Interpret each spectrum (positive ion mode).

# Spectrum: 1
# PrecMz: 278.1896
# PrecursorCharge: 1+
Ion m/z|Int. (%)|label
84.0810|10|C5H10N+
90.9765|42|
91.0541|44|C7H7+ benzyl/tropylium
105.0697|37|C8H9+
117.0697|29|C9H9+
155.0854|13|C12H11+
191.0853|19|C15H11+ (C5H13N lost)
218.1092|9|C17H14+•
233.1318|41|C18H17+ (C2H7N lost)
278.1897|100|C20H24N+ (precursor)
-> Level 2: Amitriptyline | C20H23N | [M+H]+ | c1cccc2c1C(=CCCN(C)C)c1ccccc1CC2. (Benzenoids > Dibenzocycloheptenes). Eluted at 706 s.

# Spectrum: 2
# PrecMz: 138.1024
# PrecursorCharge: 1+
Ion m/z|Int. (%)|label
56.0499|2|C3H6N+ (C4H6N2 lost)
57.0451|3|C2H5N2+ (C5H7N lost)
72.9372|2|
80.0495|2|C5H6N+ (C2H6N2 lost)
95.0602|1|C5H7N2+ (C2H5N lost)
96.0806|2|C6H10N+ (CH2N2 lost)
97.0759|8|C5H9N2+ (C2H3N lost)
98.0710|2|C4H8N3+ (C3H4 lost)
121.0758|6|C7H9N2+ (NH3 lost)
138.1022|100|C7H12N3+ (precursor)
-> Ion formula C7H12N3+; adduct and structure open. Eluted at 707 s.

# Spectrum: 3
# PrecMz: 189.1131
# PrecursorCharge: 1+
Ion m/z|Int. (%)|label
66.0342|2|C4H4N+
107.0602|16|C6H7N2+ (C4H6N2 lost)
108.0558|1|C5H6N3+ (C5H7N lost)
147.0914|2|C9H11N2+ (CH2N2 lost)
148.0866|18|C8H10N3+ (C2H3N lost)
149.0708|4|
149.0821|2|C7H9N4+ (C3H4 lost)
172.0865|12|C10H10N3+ (NH3 lost)
173.0825|2|C9H9N4+ (CH4 lost)
189.1134|100|C10H13N4+ (precursor)
-> Ion formula C10H13N4+; adduct and structure open. Eluted at 707 s.

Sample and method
Acquired on: Q Exactive
Run type: standard
Material: six sulfonamide standard mix
Method: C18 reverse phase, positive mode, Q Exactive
Data set: ONR Primary - Stool
